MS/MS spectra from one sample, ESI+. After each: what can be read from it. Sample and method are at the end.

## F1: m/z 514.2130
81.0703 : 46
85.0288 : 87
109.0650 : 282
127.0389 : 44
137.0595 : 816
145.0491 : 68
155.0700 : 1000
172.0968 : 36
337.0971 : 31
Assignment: Ion C20H36NO14+, likely [M+NH4]+ of C20H32O14; structure open. Eluted at 1.9 min.
Peaks: 81.0703 = C6H9+ | 85.0288 = C4H5O2+ | 109.0650 = C7H9O+ | 127.0389 = C6H7O3+ | 137.0595 = C8H9O2+ | 145.0491 = C6H9O4+ | 155.0700 = C8H11O3+
Possible structures for C20H32O14 [M+NH4]+ (probability): OCC1OC(OC2CC(O)C3C=COC(OC4OC(CO)C(O)C(O)C4O)C23)C(O)C(O)C1O: 0.10 | not listed: 0.90

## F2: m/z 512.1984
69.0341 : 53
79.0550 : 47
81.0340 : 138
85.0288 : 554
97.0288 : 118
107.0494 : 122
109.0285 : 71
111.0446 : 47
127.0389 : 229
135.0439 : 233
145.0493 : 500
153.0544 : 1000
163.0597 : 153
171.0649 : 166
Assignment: Ion C20H34NO14+, likely [M+NH4]+ of C20H30O14; structure open. Eluted at 1.9 min.
Peaks: 69.0341 = C4H5O+ | 79.0550 = C6H7+ | 81.0340 = C5H5O+ | 85.0288 = C4H5O2+ | 97.0288 = C5H5O2+ | 107.0494 = C7H7O+ | 109.0285 = C6H5O2+ | 111.0446 = C6H7O2+ | 127.0389 = C6H7O3+ | 135.0439 = C8H7O2+ | 145.0493 = C6H9O4+ | 153.0544 = C8H9O3+ | 163.0597 = C6H11O5+ | 171.0649 = C8H11O4+

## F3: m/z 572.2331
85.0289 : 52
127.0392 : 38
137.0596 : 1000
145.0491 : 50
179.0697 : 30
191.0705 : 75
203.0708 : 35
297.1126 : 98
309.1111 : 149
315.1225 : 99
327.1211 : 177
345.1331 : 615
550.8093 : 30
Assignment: Ion C26H38NO13+, likely [M+NH4]+ of C26H34O13; structure open. Eluted at 2.0 min.
Peaks: 85.0289 = C4H5O2+ | 137.0596 = C8H9O2+ | 145.0491 = C6H9O4+ | 191.0705 = C11H11O3+ | 297.1126 = C18H17O4+ | 315.1225 = C18H19O5+ | 345.1331 = C19H21O6+
Possible structures for C26H34O13 [M+NH4]+ (probability): COc1cc(C2OCC(O)(Cc3ccc(OC4OC(CO)C(O)C(O)C4O)c(OC)c3)C2(O)CO)ccc1O: 0.06 | COc1cc(CC2(O)COC(c3ccc(OC4OC(CO)C(O)C(O)C4O)c(OC)c3)C2(O)CO)ccc1O: 0.04 | not listed: 0.90

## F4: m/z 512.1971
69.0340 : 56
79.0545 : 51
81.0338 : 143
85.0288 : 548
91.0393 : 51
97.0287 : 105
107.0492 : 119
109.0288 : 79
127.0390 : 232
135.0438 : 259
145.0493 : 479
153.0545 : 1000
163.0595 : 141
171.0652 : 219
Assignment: Ion C20H34NO14+, likely [M+NH4]+ of C20H30O14; structure open. Eluted at 2.0 min.
Peaks: 69.0340 = C4H5O+ | 79.0545 = C6H7+ | 81.0338 = C5H5O+ | 85.0288 = C4H5O2+ | 91.0393 = C3H7O3+ | 97.0287 = C5H5O2+ | 107.0492 = C7H7O+ | 109.0288 = C6H5O2+ | 127.0390 = C6H7O3+ | 135.0438 = C8H7O2+ | 145.0493 = C6H9O4+ | 153.0545 = C8H9O3+ | 163.0595 = C6H11O5+ | 171.0652 = C8H11O4+

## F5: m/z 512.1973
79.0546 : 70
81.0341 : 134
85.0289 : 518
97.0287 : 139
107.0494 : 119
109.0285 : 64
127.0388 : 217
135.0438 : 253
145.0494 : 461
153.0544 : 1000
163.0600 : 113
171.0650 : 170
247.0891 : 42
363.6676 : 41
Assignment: Ion C20H34NO14+, likely [M+NH4]+ of C20H30O14; structure open. Eluted at 2.0 min.
Peaks: 79.0546 = C6H7+ | 81.0341 = C5H5O+ | 85.0289 = C4H5O2+ | 97.0287 = C5H5O2+ | 107.0494 = C7H7O+ | 109.0285 = C6H5O2+ | 127.0388 = C6H7O3+ | 135.0438 = C8H7O2+ | 145.0494 = C6H9O4+ | 153.0544 = C8H9O3+ | 163.0600 = C6H11O5+ | 171.0650 = C8H11O4+

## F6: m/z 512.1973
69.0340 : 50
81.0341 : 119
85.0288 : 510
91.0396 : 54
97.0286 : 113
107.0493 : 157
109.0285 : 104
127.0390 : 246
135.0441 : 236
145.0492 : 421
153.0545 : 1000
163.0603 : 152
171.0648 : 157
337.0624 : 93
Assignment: Ion C20H34NO14+, likely [M+NH4]+ of C20H30O14; structure open. Eluted at 2.0 min.
Peaks: 69.0340 = C4H5O+ | 81.0341 = C5H5O+ | 85.0288 = C4H5O2+ | 91.0396 = C3H7O3+ | 97.0286 = C5H5O2+ | 107.0493 = C7H7O+ | 109.0285 = C6H5O2+ | 127.0390 = C6H7O3+ | 135.0441 = C8H7O2+ | 145.0492 = C6H9O4+ | 153.0545 = C8H9O3+ | 163.0603 = C6H11O5+ | 171.0648 = C8H11O4+ | 337.0624 = C8H17O14+

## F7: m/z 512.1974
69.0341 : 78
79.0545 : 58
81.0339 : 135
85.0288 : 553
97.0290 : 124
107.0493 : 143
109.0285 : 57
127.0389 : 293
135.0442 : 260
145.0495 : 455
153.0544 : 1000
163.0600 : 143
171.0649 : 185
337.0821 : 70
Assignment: Ion C20H34NO14+, likely [M+NH4]+ of C20H30O14; structure open. Eluted at 2.0 min.
Peaks: 69.0341 = C4H5O+ | 79.0545 = C6H7+ | 81.0339 = C5H5O+ | 85.0288 = C4H5O2+ | 97.0290 = C5H5O2+ | 107.0493 = C7H7O+ | 109.0285 = C6H5O2+ | 127.0389 = C6H7O3+ | 135.0442 = C8H7O2+ | 145.0495 = C6H9O4+ | 153.0544 = C8H9O3+ | 163.0600 = C6H11O5+ | 171.0649 = C8H11O4+

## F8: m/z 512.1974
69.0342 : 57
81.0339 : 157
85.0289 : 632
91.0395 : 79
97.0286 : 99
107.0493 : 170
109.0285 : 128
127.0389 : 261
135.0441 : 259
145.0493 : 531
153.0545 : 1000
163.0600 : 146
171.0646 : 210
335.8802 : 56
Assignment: Ion C20H34NO14+, likely [M+NH4]+ of C20H30O14; structure open. Eluted at 2.0 min.
Peaks: 69.0342 = C4H5O+ | 81.0339 = C5H5O+ | 85.0289 = C4H5O2+ | 91.0395 = C3H7O3+ | 97.0286 = C5H5O2+ | 107.0493 = C7H7O+ | 109.0285 = C6H5O2+ | 127.0389 = C6H7O3+ | 135.0441 = C8H7O2+ | 145.0493 = C6H9O4+ | 153.0545 = C8H9O3+ | 163.0600 = C6H11O5+ | 171.0646 = C8H11O4+

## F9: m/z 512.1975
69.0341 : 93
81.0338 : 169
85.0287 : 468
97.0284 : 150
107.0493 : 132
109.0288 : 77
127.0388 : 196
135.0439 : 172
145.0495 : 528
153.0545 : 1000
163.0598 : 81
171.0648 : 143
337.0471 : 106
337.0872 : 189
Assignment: Ion C20H34NO14+, likely [M+NH4]+ of C20H30O14; structure open. Eluted at 2.0 min.
Peaks: 69.0341 = C4H5O+ | 81.0338 = C5H5O+ | 85.0287 = C4H5O2+ | 97.0284 = C5H5O2+ | 107.0493 = C7H7O+ | 109.0288 = C6H5O2+ | 127.0388 = C6H7O3+ | 135.0439 = C8H7O2+ | 145.0495 = C6H9O4+ | 153.0545 = C8H9O3+ | 163.0598 = C6H11O5+ | 171.0648 = C8H11O4+

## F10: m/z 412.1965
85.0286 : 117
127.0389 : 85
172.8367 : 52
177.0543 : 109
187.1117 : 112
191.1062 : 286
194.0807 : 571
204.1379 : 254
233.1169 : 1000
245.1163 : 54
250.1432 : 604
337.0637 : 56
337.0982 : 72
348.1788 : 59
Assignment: Ion C20H30NO8+, likely [M+H]+ of C20H29NO8; structure open. Class: Carboxylic acids and derivatives. Eluted at 2.1 min.
Peaks: 85.0286 = C4H5O2+ | 127.0389 = C6H7O3+ | 177.0543 = C10H9O3+ | 187.1117 = C13H15O+ | 191.1062 = C12H15O2+ | 194.0807 = C10H12NO3+ | 204.1379 = C13H18NO+ | 233.1169 = C14H17O3+ | 250.1432 = C14H20NO3+

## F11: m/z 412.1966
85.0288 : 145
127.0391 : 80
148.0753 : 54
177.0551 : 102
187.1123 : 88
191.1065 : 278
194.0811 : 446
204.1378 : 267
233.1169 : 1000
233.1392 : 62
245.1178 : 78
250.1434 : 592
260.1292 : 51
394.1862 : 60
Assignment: Ion C20H30NO8+, likely [M+H]+ of C20H29NO8; structure open. Class: Carboxylic acids and derivatives. Eluted at 2.1 min.
Peaks: 85.0288 = C4H5O2+ | 127.0391 = C6H7O3+ | 148.0753 = C9H10NO+ | 177.0551 = C10H9O3+ | 187.1123 = C13H15O+ | 191.1065 = C12H15O2+ | 194.0811 = C10H12NO3+ | 204.1378 = C13H18NO+ | 233.1169 = C14H17O3+ | 233.1392 = C11H21O5+ | 245.1178 = C15H17O3+ | 250.1434 = C14H20NO3+ | 260.1292 = C15H18NO3+ | 394.1862 = C20H28NO7+ (loss of H2O)

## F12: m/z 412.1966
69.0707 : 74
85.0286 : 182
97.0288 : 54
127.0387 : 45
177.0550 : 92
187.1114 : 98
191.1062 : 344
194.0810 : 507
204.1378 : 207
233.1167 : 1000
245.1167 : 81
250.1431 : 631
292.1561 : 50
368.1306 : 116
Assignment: Ion C20H30NO8+, likely [M+H]+ of C20H29NO8; structure open. Class: Carboxylic acids and derivatives. Eluted at 2.1 min.
Peaks: 69.0707 = C5H9+ | 85.0286 = C4H5O2+ | 97.0288 = C5H5O2+ | 127.0387 = C6H7O3+ | 177.0550 = C10H9O3+ | 187.1114 = C13H15O+ | 191.1062 = C12H15O2+ | 194.0810 = C10H12NO3+ | 204.1378 = C13H18NO+ | 233.1167 = C14H17O3+ | 245.1167 = C15H17O3+ | 250.1431 = C14H20NO3+

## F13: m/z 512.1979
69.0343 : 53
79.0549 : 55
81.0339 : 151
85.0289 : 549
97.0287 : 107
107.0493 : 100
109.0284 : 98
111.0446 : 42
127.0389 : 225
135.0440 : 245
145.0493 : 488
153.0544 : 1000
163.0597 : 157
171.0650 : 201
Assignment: Ion C20H34NO14+, likely [M+NH4]+ of C20H30O14; structure open. Eluted at 2.3 min.
Peaks: 69.0343 = C4H5O+ | 79.0549 = C6H7+ | 81.0339 = C5H5O+ | 85.0289 = C4H5O2+ | 97.0287 = C5H5O2+ | 107.0493 = C7H7O+ | 109.0284 = C6H5O2+ | 111.0446 = C6H7O2+ | 127.0389 = C6H7O3+ | 135.0440 = C8H7O2+ | 145.0493 = C6H9O4+ | 153.0544 = C8H9O3+ | 163.0597 = C6H11O5+ | 171.0650 = C8H11O4+

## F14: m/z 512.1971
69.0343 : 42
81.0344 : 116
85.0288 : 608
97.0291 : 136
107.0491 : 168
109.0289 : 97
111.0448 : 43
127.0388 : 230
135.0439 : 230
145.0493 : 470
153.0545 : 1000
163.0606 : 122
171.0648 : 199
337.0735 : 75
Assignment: Ion C20H34NO14+, likely [M+NH4]+ of C20H30O14; structure open. Eluted at 2.3 min.
Peaks: 69.0343 = C4H5O+ | 81.0344 = C5H5O+ | 85.0288 = C4H5O2+ | 97.0291 = C5H5O2+ | 107.0491 = C7H7O+ | 109.0289 = C6H5O2+ | 111.0448 = C6H7O2+ | 127.0388 = C6H7O3+ | 135.0439 = C8H7O2+ | 145.0493 = C6H9O4+ | 153.0545 = C8H9O3+ | 163.0606 = C6H11O5+ | 171.0648 = C8H11O4+

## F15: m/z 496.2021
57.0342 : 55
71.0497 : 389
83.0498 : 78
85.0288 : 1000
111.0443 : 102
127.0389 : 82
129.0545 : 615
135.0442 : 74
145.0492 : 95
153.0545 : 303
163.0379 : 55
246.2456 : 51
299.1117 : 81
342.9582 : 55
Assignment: Ion C20H34NO13+, likely [M+NH4]+ of C20H30O13; structure open. Class: Organooxygen compounds. Eluted at 2.3 min.
Peaks: 57.0342 = C3H5O+ | 71.0497 = C4H7O+ | 83.0498 = C5H7O+ | 85.0288 = C4H5O2+ | 111.0443 = C6H7O2+ | 127.0389 = C6H7O3+ | 129.0545 = C6H9O3+ | 135.0442 = C8H7O2+ | 145.0492 = C6H9O4+ | 153.0545 = C8H9O3+

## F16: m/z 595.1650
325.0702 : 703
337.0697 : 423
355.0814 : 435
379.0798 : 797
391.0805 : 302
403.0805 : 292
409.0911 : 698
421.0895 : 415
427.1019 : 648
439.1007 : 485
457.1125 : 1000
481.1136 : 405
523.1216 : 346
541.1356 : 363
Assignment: Putatively Vicenin 2 (C27H30O15, [M+H]+): O=c1cc(-c2ccc(O)cc2)oc2c(C3OC(CO)C(O)C(O)C3O)c(O)c(C3OC(CO)C(O)C(O)C3O)c(O)c12 Ambiguous: 5,7-dihydroxy-3-(4-hydroxyphenyl)-6,8-bis[3,4,5-trihydroxy-6-(hydroxymethyl)oxan-2-yl]chromen-4-one (O=c1c(-c2ccc(O)cc2)coc2c(C3OC(CO)C(O)C(O)C3O)c(O)c(C3OC(CO)C(O)C(O)C3O)c(O)c12) fits too. Belongs to Phenylpropanoids and polyketides > Flavonoids. Eluted at 3.2 min.
Peaks: 325.0702 = C18H13O6+ | 355.0814 = C19H15O7+ | 427.1019 = C22H19O9+ | 457.1125 = C23H21O10+ | 481.1136 = C25H21O10+ | 541.1356 = C27H25O12+ (loss of 3 H2O)

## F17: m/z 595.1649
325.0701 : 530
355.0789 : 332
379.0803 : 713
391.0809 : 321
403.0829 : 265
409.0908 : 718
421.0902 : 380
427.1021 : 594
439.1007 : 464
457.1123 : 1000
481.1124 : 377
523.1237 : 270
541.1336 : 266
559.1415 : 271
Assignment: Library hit: Vicenin 2; C27H30O15; [M+H]+; O=c1cc(-c2ccc(O)cc2)oc2c(C3OC(CO)C(O)C(O)C3O)c(O)c(C3OC(CO)C(O)C(O)C3O)c(O)c12. The spectrum does not separate it from 5,7-dihydroxy-3-(4-hydroxyphenyl)-6,8-bis[3,4,5-trihydroxy-6-(hydroxymethyl)oxan-2-yl]chromen-4-one (O=c1c(-c2ccc(O)cc2)coc2c(C3OC(CO)C(O)C(O)C3O)c(O)c(C3OC(CO)C(O)C(O)C3O)c(O)c12). Class: Phenylpropanoids and polyketides > Flavonoids. Eluted at 3.3 min.
Peaks: 325.0701 = C18H13O6+ | 427.1021 = C22H19O9+ | 457.1123 = C23H21O10+ | 481.1124 = C25H21O10+ | 523.1237 = C27H23O11+ (loss of H8O4) | 541.1336 = C27H25O12+ (loss of 3 H2O)

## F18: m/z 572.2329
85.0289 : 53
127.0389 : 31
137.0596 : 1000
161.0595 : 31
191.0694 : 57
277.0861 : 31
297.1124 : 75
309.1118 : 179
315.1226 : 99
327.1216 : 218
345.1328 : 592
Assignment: Ion C26H38NO13+, likely [M+NH4]+ of C26H34O13; structure open. Eluted at 3.3 min.
Peaks: 85.0289 = C4H5O2+ | 137.0596 = C8H9O2+ | 297.1124 = C18H17O4+ | 309.1118 = C19H17O4+ | 315.1226 = C18H19O5+ | 345.1328 = C19H21O6+
Possible structures for C26H34O13 [M+NH4]+ (probability): COc1cc(C2OCC(O)(Cc3ccc(OC4OC(CO)C(O)C(O)C4O)c(OC)c3)C2(O)CO)ccc1O: 0.06 | COc1cc(CC2(O)COC(c3ccc(OC4OC(CO)C(O)C(O)C4O)c(OC)c3)C2(O)CO)ccc1O: 0.04 | not listed: 0.90

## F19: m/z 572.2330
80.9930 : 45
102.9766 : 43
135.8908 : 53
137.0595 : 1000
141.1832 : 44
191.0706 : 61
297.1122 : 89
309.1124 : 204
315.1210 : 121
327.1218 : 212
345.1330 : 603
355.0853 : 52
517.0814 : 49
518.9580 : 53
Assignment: Ion C26H38NO13+, likely [M+NH4]+ of C26H34O13; structure open. Eluted at 3.3 min.
Peaks: 137.0595 = C8H9O2+ | 191.0706 = C11H11O3+ | 297.1122 = C18H17O4+ | 309.1124 = C19H17O4+ | 345.1330 = C19H21O6+
Possible structures for C26H34O13 [M+NH4]+ (probability): COc1cc(C2OCC(O)(Cc3ccc(OC4OC(CO)C(O)C(O)C4O)c(OC)c3)C2(O)CO)ccc1O: 0.06 | COc1cc(CC2(O)COC(c3ccc(OC4OC(CO)C(O)C(O)C4O)c(OC)c3)C2(O)CO)ccc1O: 0.04 | not listed: 0.90

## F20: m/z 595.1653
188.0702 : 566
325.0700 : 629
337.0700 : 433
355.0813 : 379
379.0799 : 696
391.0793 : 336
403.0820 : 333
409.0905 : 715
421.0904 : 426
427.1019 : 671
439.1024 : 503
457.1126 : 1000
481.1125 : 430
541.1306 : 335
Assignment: Level 2: Vicenin 2 | C27H30O15 | [M+H]+ | O=c1cc(-c2ccc(O)cc2)oc2c(C3OC(CO)C(O)C(O)C3O)c(O)c(C3OC(CO)C(O)C(O)C3O)c(O)c12. Class: Flavonoids. Eluted at 3.3 min.
Peaks: 355.0813 = C19H15O7+ | 427.1019 = C22H19O9+ | 457.1126 = C23H21O10+ | 481.1125 = C25H21O10+

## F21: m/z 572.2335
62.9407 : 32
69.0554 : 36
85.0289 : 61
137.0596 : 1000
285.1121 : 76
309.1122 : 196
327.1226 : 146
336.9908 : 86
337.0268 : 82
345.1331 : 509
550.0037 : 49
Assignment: Ion C26H38NO13+, likely [M+NH4]+ of C26H34O13; structure open. Eluted at 3.3 min.
Peaks: 85.0289 = C4H5O2+ | 137.0596 = C8H9O2+ | 285.1121 = C17H17O4+ | 309.1122 = C19H17O4+ | 345.1331 = C19H21O6+
Possible structures for C26H34O13 [M+NH4]+ (probability): COc1cc(C2OCC(O)(Cc3ccc(OC4OC(CO)C(O)C(O)C4O)c(OC)c3)C2(O)CO)ccc1O: 0.06 | COc1cc(CC2(O)COC(c3ccc(OC4OC(CO)C(O)C(O)C4O)c(OC)c3)C2(O)CO)ccc1O: 0.04 | not listed: 0.90

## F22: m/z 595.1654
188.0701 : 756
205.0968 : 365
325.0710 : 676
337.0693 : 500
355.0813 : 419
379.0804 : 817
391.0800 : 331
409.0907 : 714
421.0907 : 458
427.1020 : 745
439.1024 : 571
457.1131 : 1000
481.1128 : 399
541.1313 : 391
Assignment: Neutral formula C27H30O15 ([M+H]+); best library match Vicenin 2, SMILES O=c1cc(-c2ccc(O)cc2)oc2c(C3OC(CO)C(O)C(O)C3O)c(O)c(C3OC(CO)C(O)C(O)C3O)c(O)c12. Class: Flavonoids. Eluted at 3.3 min.
Peaks: 325.0710 = C18H13O6+ | 355.0813 = C19H15O7+ | 427.1020 = C22H19O9+ | 457.1131 = C23H21O10+ | 481.1128 = C25H21O10+

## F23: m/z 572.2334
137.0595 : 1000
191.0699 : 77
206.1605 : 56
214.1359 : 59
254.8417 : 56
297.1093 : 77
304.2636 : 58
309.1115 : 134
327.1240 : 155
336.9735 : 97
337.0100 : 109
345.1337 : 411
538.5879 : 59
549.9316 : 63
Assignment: Ion C26H38NO13+, likely [M+NH4]+ of C26H34O13; structure open. Eluted at 3.3 min.
Peaks: 137.0595 = C8H9O2+ | 191.0699 = C11H11O3+ | 304.2636 = C20H34NO+ | 309.1115 = C19H17O4+ | 345.1337 = C19H21O6+
Possible structures for C26H34O13 [M+NH4]+ (probability): COc1cc(C2OCC(O)(Cc3ccc(OC4OC(CO)C(O)C(O)C4O)c(OC)c3)C2(O)CO)ccc1O: 0.06 | COc1cc(CC2(O)COC(c3ccc(OC4OC(CO)C(O)C(O)C4O)c(OC)c3)C2(O)CO)ccc1O: 0.04 | not listed: 0.90

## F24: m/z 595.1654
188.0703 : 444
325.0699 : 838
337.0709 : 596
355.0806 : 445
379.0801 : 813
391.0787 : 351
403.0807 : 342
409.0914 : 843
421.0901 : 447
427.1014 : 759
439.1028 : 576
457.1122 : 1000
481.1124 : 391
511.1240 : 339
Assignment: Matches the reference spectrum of Vicenin 2. Formula C27H30O15, ion [M+H]+, structure O=c1cc(-c2ccc(O)cc2)oc2c(C3OC(CO)C(O)C(O)C3O)c(O)c(C3OC(CO)C(O)C(O)C3O)c(O)c12. (Phenylpropanoids and polyketides / Flavonoids). Eluted at 3.3 min.
Peaks: 337.0709 = C19H13O6+ | 355.0806 = C19H15O7+ | 457.1122 = C23H21O10+ | 481.1124 = C25H21O10+ | 511.1240 = C26H23O11+ (loss of CH8O4)

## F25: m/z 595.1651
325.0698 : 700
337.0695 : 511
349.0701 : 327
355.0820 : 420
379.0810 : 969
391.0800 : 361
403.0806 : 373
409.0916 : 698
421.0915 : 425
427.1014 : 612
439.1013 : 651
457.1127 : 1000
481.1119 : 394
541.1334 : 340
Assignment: Vicenin 2, C27H30O15, [M+H]+, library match (level 2). SMILES O=c1cc(-c2ccc(O)cc2)oc2c(C3OC(CO)C(O)C(O)C3O)c(O)c(C3OC(CO)C(O)C(O)C3O)c(O)c12. Class: Flavonoids. Eluted at 3.3 min.
Peaks: 355.0820 = C19H15O7+ | 457.1127 = C23H21O10+ | 541.1334 = C27H25O12+ (loss of 3 H2O)

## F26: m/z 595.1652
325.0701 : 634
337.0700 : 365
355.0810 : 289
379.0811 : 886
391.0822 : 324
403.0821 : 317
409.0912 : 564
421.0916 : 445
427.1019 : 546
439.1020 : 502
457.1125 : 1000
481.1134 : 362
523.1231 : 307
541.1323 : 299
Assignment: Vicenin 2, C27H30O15, [M+H]+, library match (level 2). SMILES O=c1cc(-c2ccc(O)cc2)oc2c(C3OC(CO)C(O)C(O)C3O)c(O)c(C3OC(CO)C(O)C(O)C3O)c(O)c12. (Phenylpropanoids and polyketides / Flavonoids). Eluted at 3.4 min.
Peaks: 325.0701 = C18H13O6+ | 355.0810 = C19H15O7+ | 427.1019 = C22H19O9+ | 457.1125 = C23H21O10+ | 481.1134 = C25H21O10+ | 523.1231 = C27H23O11+ (loss of H8O4)

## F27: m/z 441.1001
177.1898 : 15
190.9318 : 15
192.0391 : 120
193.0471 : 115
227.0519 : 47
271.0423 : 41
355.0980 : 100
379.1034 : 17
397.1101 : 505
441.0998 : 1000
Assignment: Ion C17H22NaO12+, likely [M+Na]+ of C17H22O12; structure open. Class: Organooxygen compounds. Eluted at 3.4 min.
Peaks: 192.0391 = C8H9NaO4+• | 193.0471 = C8H10NaO4+ | 227.0519 = C8H12NaO6+ | 271.0423 = C9H12NaO8+ | 397.1101 = C16H22NaO10+ (loss of CO2) | 441.0998 = C17H22NaO12+ (precursor)
Possible structures for C17H22O12 [M+Na]+ (probability): COc1cc(O)cc(OC)c1OC1OC(COC(=O)CC(=O)O)C(O)C(O)C1O (in silico): 0.13 | COc1cc(OC2OC(COC(=O)CC(=O)O)C(O)C(O)C2O)cc(OC)c1O (in silico): 0.11 | not listed: 0.76

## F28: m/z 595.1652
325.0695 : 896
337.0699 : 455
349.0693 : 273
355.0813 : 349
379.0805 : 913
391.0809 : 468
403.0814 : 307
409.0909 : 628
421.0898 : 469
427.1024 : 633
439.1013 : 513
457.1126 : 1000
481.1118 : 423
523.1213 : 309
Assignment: [M+H]+ of Vicenin 2 (C27H30O15); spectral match. c12oc(-c3ccc(O)cc3)cc(=O)c1c(O)c(C1OC(CO)C(O)C(O)C1O)c(O)c2C1OC(CO)C(O)C(O)C1O. (Flavonoids). Eluted at 3.4 min.
Peaks: 355.0813 = C19H15O7+ | 427.1024 = C22H19O9+ | 457.1126 = C23H21O10+

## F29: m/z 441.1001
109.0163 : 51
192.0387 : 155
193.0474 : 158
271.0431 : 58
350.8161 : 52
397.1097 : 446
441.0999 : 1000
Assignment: Ion C17H22NaO12+, likely [M+Na]+ of C17H22O12; structure open. Class: Organooxygen compounds. Eluted at 3.4 min.
Peaks: 192.0387 = C8H9NaO4+• | 193.0474 = C8H10NaO4+ | 271.0431 = C9H12NaO8+ | 397.1097 = C16H22NaO10+ (loss of CO2) | 441.0999 = C17H22NaO12+ (precursor)
Possible structures for C17H22O12 [M+Na]+ (probability): COc1cc(O)cc(OC)c1OC1OC(COC(=O)CC(=O)O)C(O)C(O)C1O (in silico): 0.13 | COc1cc(OC2OC(COC(=O)CC(=O)O)C(O)C(O)C2O)cc(OC)c1O (in silico): 0.11 | not listed: 0.76

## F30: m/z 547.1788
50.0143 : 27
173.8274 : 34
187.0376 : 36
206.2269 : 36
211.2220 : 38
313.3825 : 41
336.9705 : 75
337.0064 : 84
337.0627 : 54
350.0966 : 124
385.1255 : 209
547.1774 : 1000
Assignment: Unknown. Eluted at 3.4 min.

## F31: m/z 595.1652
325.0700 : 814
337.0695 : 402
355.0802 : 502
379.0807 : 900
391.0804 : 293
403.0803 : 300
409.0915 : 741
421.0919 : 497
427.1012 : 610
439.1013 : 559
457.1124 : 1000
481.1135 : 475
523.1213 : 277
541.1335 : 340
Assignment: Vicenin 2, C27H30O15, [M+H]+, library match (level 2). SMILES O=c1cc(-c2ccc(O)cc2)oc2c(C3OC(CO)C(O)C(O)C3O)c(O)c(C3OC(CO)C(O)C(O)C3O)c(O)c12. Class: Phenylpropanoids and polyketides > Flavonoids. Eluted at 3.4 min.
Peaks: 325.0700 = C18H13O6+ | 457.1124 = C23H21O10+ | 481.1135 = C25H21O10+ | 541.1335 = C27H25O12+ (loss of 3 H2O)

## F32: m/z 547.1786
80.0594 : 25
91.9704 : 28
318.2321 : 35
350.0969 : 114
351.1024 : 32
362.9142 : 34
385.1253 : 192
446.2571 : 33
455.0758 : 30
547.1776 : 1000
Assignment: Ion C25H32NaO12+, likely [M+Na]+ of C25H32O12; structure open. Eluted at 3.4 min.
Peaks: 350.0969 = C15H19NaO8+• | 385.1253 = C19H22NaO7+ | 547.1776 = C25H32NaO12+ (precursor)
Possible structures for C25H32O12 [M+Na]+ (probability): COc1cc(C(O)C(CO)Oc2ccc(C=CCO)cc2OC2OC(CO)C(O)C(O)C2O)ccc1O: 0.15 | COc1cc(C(O)C(O)COc2ccc(C=COC3OC(CO)C(O)C(O)C3O)cc2OC)ccc1O: 0.09 | not listed: 0.76

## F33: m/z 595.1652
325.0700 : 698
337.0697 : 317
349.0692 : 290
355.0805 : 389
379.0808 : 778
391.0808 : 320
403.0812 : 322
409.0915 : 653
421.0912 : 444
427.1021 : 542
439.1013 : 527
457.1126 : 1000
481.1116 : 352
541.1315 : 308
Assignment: C27H30O15, seen as [M+H]+. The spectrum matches Vicenin 2, O=c1cc(-c2ccc(O)cc2)oc2c(C3OC(CO)C(O)C(O)C3O)c(O)c(C3OC(CO)C(O)C(O)C3O)c(O)c12 (MSI level 2). Class: Phenylpropanoids and polyketides / Flavonoids. Eluted at 3.4 min.
Peaks: 355.0805 = C19H15O7+ | 427.1021 = C22H19O9+ | 457.1126 = C23H21O10+

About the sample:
Source: Thunbergia battiscombei
Instrument: Orbitrap Fusion
Material: stem
Setting: botanical garden, adult live plants
Project: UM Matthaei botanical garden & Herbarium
Tags: Plant peptides
